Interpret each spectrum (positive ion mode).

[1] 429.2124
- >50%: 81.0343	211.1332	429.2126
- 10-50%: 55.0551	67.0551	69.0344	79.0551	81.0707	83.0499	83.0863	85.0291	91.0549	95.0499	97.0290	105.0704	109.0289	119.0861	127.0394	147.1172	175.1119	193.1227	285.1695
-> Composition C21H33O9+; not identified further. CE 27.5.
Peak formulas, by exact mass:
  55.0551 C4H7+
  67.0551 C5H7+
  69.0344 C4H5O+
  79.0551 C6H7+
  81.0343 C5H5O+
  81.0707 C6H9+
  83.0499 C5H7O+
  83.0863 C6H11+
  85.0291 C4H5O2+
  91.0549 C7H7+
  95.0499 C6H7O+
  97.0290 C5H5O2+
  105.0704 C8H9+
  109.0289 C6H5O2+
  119.0861 C9H11+
  127.0394 C6H7O3+
  147.1172 C11H15+
  175.1119 C12H15O+
  193.1227 C12H17O2+
  211.1332 C12H19O3+
  285.1695 C15H25O5+
  429.2126 C21H33O9+ (precursor)

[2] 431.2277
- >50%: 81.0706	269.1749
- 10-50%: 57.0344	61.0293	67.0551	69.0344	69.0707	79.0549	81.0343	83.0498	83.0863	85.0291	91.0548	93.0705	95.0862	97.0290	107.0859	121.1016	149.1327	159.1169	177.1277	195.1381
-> Composition C21H35O9+; not identified further. CE 27.5.
Peak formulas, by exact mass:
  57.0344 C3H5O+
  61.0293 C2H5O2+
  67.0551 C5H7+
  69.0344 C4H5O+
  69.0707 C5H9+
  79.0549 C6H7+
  81.0343 C5H5O+
  81.0706 C6H9+
  83.0498 C5H7O+
  83.0863 C6H11+
  85.0291 C4H5O2+
  91.0548 C7H7+
  93.0705 C7H9+
  95.0862 C7H11+
  97.0290 C5H5O2+
  107.0859 C8H11+
  121.1016 C9H13+
  149.1327 C11H17+
  159.1169 C12H15+
  177.1277 C12H17O+
  195.1381 C12H19O2+
  269.1749 C15H25O4+

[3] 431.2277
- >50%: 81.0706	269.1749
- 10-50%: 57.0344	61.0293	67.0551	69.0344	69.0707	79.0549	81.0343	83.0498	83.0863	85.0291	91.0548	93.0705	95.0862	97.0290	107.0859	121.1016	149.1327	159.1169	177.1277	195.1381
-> Composition C21H35O9+; not identified further. CE 27.5.
Peak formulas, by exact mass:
  57.0344 C3H5O+
  61.0293 C2H5O2+
  67.0551 C5H7+
  69.0344 C4H5O+
  69.0707 C5H9+
  79.0549 C6H7+
  81.0343 C5H5O+
  81.0706 C6H9+
  83.0498 C5H7O+
  83.0863 C6H11+
  85.0291 C4H5O2+
  91.0548 C7H7+
  93.0705 C7H9+
  95.0862 C7H11+
  97.0290 C5H5O2+
  107.0859 C8H11+
  121.1016 C9H13+
  149.1327 C11H17+
  159.1169 C12H15+
  177.1277 C12H17O+
  195.1381 C12H19O2+
  269.1749 C15H25O4+

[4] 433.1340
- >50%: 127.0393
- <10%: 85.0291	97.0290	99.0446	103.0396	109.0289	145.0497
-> Likely formula C18H24O12 ([M+H]+, ion C18H25O12+). CE 27.5.
Peak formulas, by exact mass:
  85.0291 C4H5O2+
  103.0396 C4H7O3+
  127.0393 C6H7O3+
  145.0497 C6H9O4+
Possible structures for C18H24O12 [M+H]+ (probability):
  Licoagroside B, Cc1occc(=O)c1OC1OC(COC(=O)CC(C)(O)CC(=O)O)C(O)C(O)C1O 30%
  other 70%

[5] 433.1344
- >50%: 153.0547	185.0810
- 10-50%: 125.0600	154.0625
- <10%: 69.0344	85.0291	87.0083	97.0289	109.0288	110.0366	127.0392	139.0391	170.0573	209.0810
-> Likely formula C18H24O12 ([M+H]+, ion C18H25O12+). CE 27.5.
Peak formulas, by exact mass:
  85.0291 C4H5O2+
  87.0083 C3H3O3+
  109.0288 C6H5O2+
  125.0600 C7H9O2+
  127.0392 C6H7O3+
  139.0391 C7H7O3+
  153.0547 C8H9O3+
  154.0625 C8H10O3+•
  185.0810 C9H13O4+
  209.0810 C11H13O4+

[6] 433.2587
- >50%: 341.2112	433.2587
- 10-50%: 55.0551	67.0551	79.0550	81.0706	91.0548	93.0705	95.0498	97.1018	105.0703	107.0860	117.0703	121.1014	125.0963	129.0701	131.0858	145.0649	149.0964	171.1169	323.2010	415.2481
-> Composition C25H37O6+; not identified further. CE 27.5.
Peak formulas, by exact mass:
  55.0551 C4H7+
  67.0551 C5H7+
  79.0550 C6H7+
  81.0706 C6H9+
  91.0548 C7H7+
  93.0705 C7H9+
  95.0498 C6H7O+
  97.1018 C7H13+
  105.0703 C8H9+
  107.0860 C8H11+
  117.0703 C9H9+
  121.1014 C9H13+
  125.0963 C8H13O+
  129.0701 C10H9+
  131.0858 C10H11+
  145.0649 C10H9O+
  149.0964 C10H13O+
  171.1169 C13H15+
  323.2010 C22H27O2+
  341.2112 C22H29O3+ (loss of C3H8O3)
  415.2481 C25H35O5+ (loss of H2O)
  433.2587 C25H37O6+ (precursor)

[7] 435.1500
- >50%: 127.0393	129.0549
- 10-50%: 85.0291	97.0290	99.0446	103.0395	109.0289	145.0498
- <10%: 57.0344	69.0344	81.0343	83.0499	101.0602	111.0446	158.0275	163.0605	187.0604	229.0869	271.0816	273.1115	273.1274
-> Likely formula C18H26O12 ([M+H]+, ion C18H27O12+). CE 27.5.
Peak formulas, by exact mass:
  57.0344 C3H5O+
  69.0344 C4H5O+
  81.0343 C5H5O+
  85.0291 C4H5O2+
  97.0290 C5H5O2+
  99.0446 C5H7O2+
  101.0602 C5H9O2+
  103.0395 C4H7O3+
  109.0289 C6H5O2+
  127.0393 C6H7O3+
  129.0549 C6H9O3+
  145.0498 C6H9O4+
  163.0605 C6H11O5+
  187.0604 C8H11O5+
  271.0816 C12H15O7+
Possible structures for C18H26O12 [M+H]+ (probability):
  CC1=C(OC2OC(COC(=O)CC(C)(O)CC(=O)O)C(O)C(O)C2O)C(=O)C(C)O1 (in silico) 12%
  other 88%

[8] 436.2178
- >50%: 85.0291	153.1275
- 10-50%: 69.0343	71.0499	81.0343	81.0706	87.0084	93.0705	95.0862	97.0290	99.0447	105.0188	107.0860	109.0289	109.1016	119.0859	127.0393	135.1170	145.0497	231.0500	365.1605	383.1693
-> Likely formula C19H30O10 ([M+NH4]+, ion C19H34NO10+). CE 27.5.
Peak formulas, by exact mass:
  69.0343 C4H5O+
  71.0499 C4H7O+
  81.0343 C5H5O+
  81.0706 C6H9+
  85.0291 C4H5O2+
  87.0084 C3H3O3+
  93.0705 C7H9+
  95.0862 C7H11+
  97.0290 C5H5O2+
  99.0447 C5H7O2+
  105.0188 C3H5O4+
  107.0860 C8H11+
  109.0289 C6H5O2+
  109.1016 C8H13+
  119.0859 C9H11+
  127.0393 C6H7O3+
  135.1170 C10H15+
  145.0497 C6H9O4+
  153.1275 C10H17O+
  231.0500 C9H11O7+
  365.1605 C19H25O7+ (loss of H9NO3)
  383.1693 C19H27O8+ (loss of 2 H2O + NH3)

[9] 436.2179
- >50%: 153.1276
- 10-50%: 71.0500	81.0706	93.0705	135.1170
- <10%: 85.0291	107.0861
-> Likely formula C19H30O10 ([M+NH4]+, ion C19H34NO10+). CE 27.5.
Peak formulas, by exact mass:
  71.0500 C4H7O+
  81.0706 C6H9+
  85.0291 C4H5O2+
  93.0705 C7H9+
  107.0861 C8H11+
  135.1170 C10H15+
  153.1276 C10H17O+

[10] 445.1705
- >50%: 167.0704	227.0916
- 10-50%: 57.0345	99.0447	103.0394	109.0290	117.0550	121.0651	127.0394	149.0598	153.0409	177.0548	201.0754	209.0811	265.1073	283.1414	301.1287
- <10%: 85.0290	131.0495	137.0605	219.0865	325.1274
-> Likely formula C20H28O11 ([M+H]+, ion C20H29O11+). CE 27.5.
Peak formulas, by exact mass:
  57.0345 C3H5O+
  85.0290 C4H5O2+
  99.0447 C5H7O2+
  103.0394 C4H7O3+
  109.0290 C6H5O2+
  117.0550 C5H9O3+
  121.0651 C8H9O+
  127.0394 C6H7O3+
  131.0495 C9H7O+
  137.0605 C8H9O2+
  149.0598 C9H9O2+
  167.0704 C9H11O3+
  177.0548 C10H9O3+
  201.0754 C9H13O5+
  209.0811 C11H13O4+
  219.0865 C9H15O6+
  227.0916 C11H15O5+
  265.1073 C14H17O5+
  301.1287 C14H21O7+

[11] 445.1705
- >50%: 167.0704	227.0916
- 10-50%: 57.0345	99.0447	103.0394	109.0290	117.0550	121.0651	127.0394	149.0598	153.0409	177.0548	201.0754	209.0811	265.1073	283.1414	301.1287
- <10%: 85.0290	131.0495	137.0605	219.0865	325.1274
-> Likely formula C20H28O11 ([M+H]+, ion C20H29O11+). CE 27.5.
Peak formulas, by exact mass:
  57.0345 C3H5O+
  85.0290 C4H5O2+
  99.0447 C5H7O2+
  103.0394 C4H7O3+
  109.0290 C6H5O2+
  117.0550 C5H9O3+
  121.0651 C8H9O+
  127.0394 C6H7O3+
  131.0495 C9H7O+
  137.0605 C8H9O2+
  149.0598 C9H9O2+
  167.0704 C9H11O3+
  177.0548 C10H9O3+
  201.0754 C9H13O5+
  209.0811 C11H13O4+
  219.0865 C9H15O6+
  227.0916 C11H15O5+
  265.1073 C14H17O5+
  301.1287 C14H21O7+

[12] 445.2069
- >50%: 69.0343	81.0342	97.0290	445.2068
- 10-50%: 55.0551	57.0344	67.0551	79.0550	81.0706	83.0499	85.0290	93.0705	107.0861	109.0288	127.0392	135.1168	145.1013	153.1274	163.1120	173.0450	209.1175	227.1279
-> Composition C21H33O10+; not identified further. CE 27.5.
Peak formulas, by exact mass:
  55.0551 C4H7+
  57.0344 C3H5O+
  67.0551 C5H7+
  69.0343 C4H5O+
  79.0550 C6H7+
  81.0342 C5H5O+
  81.0706 C6H9+
  83.0499 C5H7O+
  85.0290 C4H5O2+
  93.0705 C7H9+
  97.0290 C5H5O2+
  107.0861 C8H11+
  109.0288 C6H5O2+
  127.0392 C6H7O3+
  135.1168 C10H15+
  145.1013 C11H13+
  153.1274 C10H17O+
  163.1120 C11H15O+
  173.0450 C7H9O5+
  209.1175 C12H17O3+
  227.1279 C12H19O4+
  445.2068 C21H33O10+ (precursor)

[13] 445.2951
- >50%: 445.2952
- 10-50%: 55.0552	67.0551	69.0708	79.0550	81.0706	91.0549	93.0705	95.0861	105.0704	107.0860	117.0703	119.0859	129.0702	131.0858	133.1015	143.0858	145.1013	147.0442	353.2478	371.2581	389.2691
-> Composition C27H41O5+; not identified further. CE 27.5.
Peak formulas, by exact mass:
  55.0552 C4H7+
  67.0551 C5H7+
  69.0708 C5H9+
  79.0550 C6H7+
  81.0706 C6H9+
  91.0549 C7H7+
  93.0705 C7H9+
  95.0861 C7H11+
  105.0704 C8H9+
  107.0860 C8H11+
  117.0703 C9H9+
  119.0859 C9H11+
  129.0702 C10H9+
  131.0858 C10H11+
  133.1015 C10H13+
  143.0858 C11H11+
  145.1013 C11H13+
  147.0442 C9H7O2+
  353.2478 C24H33O2+ (loss of C3H8O3)
  371.2581 C24H35O3+ (loss of C3H6O2)
  389.2691 C24H37O4+ (loss of C3H4O)
  445.2952 C27H41O5+ (precursor)

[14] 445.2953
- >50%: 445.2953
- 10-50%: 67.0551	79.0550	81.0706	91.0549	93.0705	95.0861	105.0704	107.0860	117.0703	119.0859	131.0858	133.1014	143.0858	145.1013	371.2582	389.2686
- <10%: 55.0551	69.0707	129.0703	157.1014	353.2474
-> Composition C27H41O5+; not identified further. CE 27.5.
Peak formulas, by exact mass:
  55.0551 C4H7+
  67.0551 C5H7+
  69.0707 C5H9+
  79.0550 C6H7+
  81.0706 C6H9+
  91.0549 C7H7+
  93.0705 C7H9+
  95.0861 C7H11+
  105.0704 C8H9+
  107.0860 C8H11+
  117.0703 C9H9+
  119.0859 C9H11+
  129.0703 C10H9+
  131.0858 C10H11+
  133.1014 C10H13+
  143.0858 C11H11+
  145.1013 C11H13+
  157.1014 C12H13+
  353.2474 C24H33O2+ (loss of C3H8O3)
  371.2582 C24H35O3+ (loss of C3H6O2)
  389.2686 C24H37O4+ (loss of C3H4O)
  445.2953 C27H41O5+ (precursor)

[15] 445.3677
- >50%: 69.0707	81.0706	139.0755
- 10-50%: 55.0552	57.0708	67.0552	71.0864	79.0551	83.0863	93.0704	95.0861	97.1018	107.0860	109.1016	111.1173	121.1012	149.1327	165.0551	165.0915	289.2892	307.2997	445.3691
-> Composition C29H49O3+; not identified further. CE 27.5.
Peak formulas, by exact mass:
  55.0552 C4H7+
  57.0708 C4H9+
  67.0552 C5H7+
  69.0707 C5H9+
  71.0864 C5H11+
  79.0551 C6H7+
  81.0706 C6H9+
  83.0863 C6H11+
  93.0704 C7H9+
  95.0861 C7H11+
  97.1018 C7H13+
  107.0860 C8H11+
  109.1016 C8H13+
  111.1173 C8H15+
  121.1012 C9H13+
  139.0755 C8H11O2+
  149.1327 C11H17+
  165.0551 C9H9O3+
  165.0915 C10H13O2+
  289.2892 C21H37+
  307.2997 C21H39O+
  445.3691 C29H49O3+ (precursor)
Possible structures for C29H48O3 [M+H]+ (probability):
  Cc1c(C)c2c(c(C=O)c1O)CCC(C)(CCCC(C)CCCC(C)CCCC(C)C)O2 8%
  CC(=CCC1=C(C)C(=O)C2(C)OC2(C)C1=O)CCCC(C)CCCC(C)CCCC(C)C 4%
  other 88%

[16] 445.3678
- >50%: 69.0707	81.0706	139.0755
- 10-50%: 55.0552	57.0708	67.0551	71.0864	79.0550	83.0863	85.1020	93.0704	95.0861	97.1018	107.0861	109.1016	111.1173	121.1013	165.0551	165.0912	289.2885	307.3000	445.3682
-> Composition C29H49O3+; not identified further. CE 27.5.
Peak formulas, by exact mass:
  55.0552 C4H7+
  57.0708 C4H9+
  67.0551 C5H7+
  69.0707 C5H9+
  71.0864 C5H11+
  79.0550 C6H7+
  81.0706 C6H9+
  83.0863 C6H11+
  85.1020 C6H13+
  93.0704 C7H9+
  95.0861 C7H11+
  97.1018 C7H13+
  107.0861 C8H11+
  109.1016 C8H13+
  111.1173 C8H15+
  121.1013 C9H13+
  139.0755 C8H11O2+
  165.0551 C9H9O3+
  165.0912 C10H13O2+
  289.2885 C21H37+
  307.3000 C21H39O+
  445.3682 C29H49O3+ (precursor)
Possible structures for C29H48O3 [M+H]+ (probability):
  Cc1c(C)c2c(c(C=O)c1O)CCC(C)(CCCC(C)CCCC(C)CCCC(C)C)O2 8%
  CC(=CCC1=C(C)C(=O)C2(C)OC2(C)C1=O)CCCC(C)CCCC(C)CCCC(C)C 4%
  other 88%

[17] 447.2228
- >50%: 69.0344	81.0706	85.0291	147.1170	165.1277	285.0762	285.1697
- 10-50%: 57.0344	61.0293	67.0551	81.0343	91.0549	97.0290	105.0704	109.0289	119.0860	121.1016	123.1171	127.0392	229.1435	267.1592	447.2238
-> Composition C21H35O10+; not identified further. CE 27.5.
Peak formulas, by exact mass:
  57.0344 C3H5O+
  61.0293 C2H5O2+
  67.0551 C5H7+
  69.0344 C4H5O+
  81.0343 C5H5O+
  81.0706 C6H9+
  85.0291 C4H5O2+
  91.0549 C7H7+
  97.0290 C5H5O2+
  105.0704 C8H9+
  109.0289 C6H5O2+
  119.0860 C9H11+
  121.1016 C9H13+
  123.1171 C9H15+
  127.0392 C6H7O3+
  147.1170 C11H15+
  165.1277 C11H17O+
  229.1435 C12H21O4+
  267.1592 C15H23O4+
  285.1697 C15H25O5+
  447.2238 C21H35O10+ (precursor)

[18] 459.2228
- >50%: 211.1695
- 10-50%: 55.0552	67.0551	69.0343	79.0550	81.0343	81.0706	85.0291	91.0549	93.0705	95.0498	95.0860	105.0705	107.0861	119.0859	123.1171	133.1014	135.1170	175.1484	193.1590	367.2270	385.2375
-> Likely formula C22H34O10 ([M+H]+, ion C22H35O10+). CE 27.5.
Peak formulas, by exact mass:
  55.0552 C4H7+
  67.0551 C5H7+
  69.0343 C4H5O+
  79.0550 C6H7+
  81.0343 C5H5O+
  81.0706 C6H9+
  85.0291 C4H5O2+
  91.0549 C7H7+
  93.0705 C7H9+
  95.0498 C6H7O+
  95.0860 C7H11+
  105.0705 C8H9+
  107.0861 C8H11+
  119.0859 C9H11+
  123.1171 C9H15+
  133.1014 C10H13+
  135.1170 C10H15+
  175.1484 C13H19+
  193.1590 C13H21O+
  211.1695 C13H23O2+
Possible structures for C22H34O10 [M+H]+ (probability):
  CC1=CC(=O)CC(C)(C)C1CCC(C)OC1OC(COC(=O)CC(=O)O)C(O)C(O)C1O 28%
  other 72%

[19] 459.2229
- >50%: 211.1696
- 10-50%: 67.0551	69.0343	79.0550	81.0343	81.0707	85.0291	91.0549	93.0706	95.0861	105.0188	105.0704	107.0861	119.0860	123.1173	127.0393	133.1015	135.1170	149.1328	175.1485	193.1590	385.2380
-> Likely formula C22H34O10 ([M+H]+, ion C22H35O10+). CE 27.5.
Peak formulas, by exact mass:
  67.0551 C5H7+
  69.0343 C4H5O+
  79.0550 C6H7+
  81.0343 C5H5O+
  81.0707 C6H9+
  85.0291 C4H5O2+
  91.0549 C7H7+
  93.0706 C7H9+
  95.0861 C7H11+
  105.0188 C3H5O4+
  105.0704 C8H9+
  107.0861 C8H11+
  119.0860 C9H11+
  123.1173 C9H15+
  127.0393 C6H7O3+
  133.1015 C10H13+
  135.1170 C10H15+
  149.1328 C11H17+
  175.1485 C13H19+
  193.1590 C13H21O+
  211.1696 C13H23O2+
Possible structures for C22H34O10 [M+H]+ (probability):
  CC1=CC(=O)CC(C)(C)C1CCC(C)OC1OC(COC(=O)CC(=O)O)C(O)C(O)C1O 28%
  other 72%

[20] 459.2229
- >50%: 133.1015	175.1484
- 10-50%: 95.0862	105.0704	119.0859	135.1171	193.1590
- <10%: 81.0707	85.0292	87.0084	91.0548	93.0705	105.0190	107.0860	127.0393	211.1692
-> Composition C22H35O10+; not identified further. CE 27.5.
Peak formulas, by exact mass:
  81.0707 C6H9+
  85.0292 C4H5O2+
  93.0705 C7H9+
  95.0862 C7H11+
  105.0704 C8H9+
  107.0860 C8H11+
  119.0859 C9H11+
  127.0393 C6H7O3+
  133.1015 C10H13+
  135.1171 C10H15+
  175.1484 C13H19+
  193.1590 C13H21O+
  211.1692 C13H23O2+

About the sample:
Source given for the study: Robinia pseudoacacia
Instrument: Q Exactive
Study: Reference metabolome of Robinia pseudoacacia, several tissues, redundant spectra removed
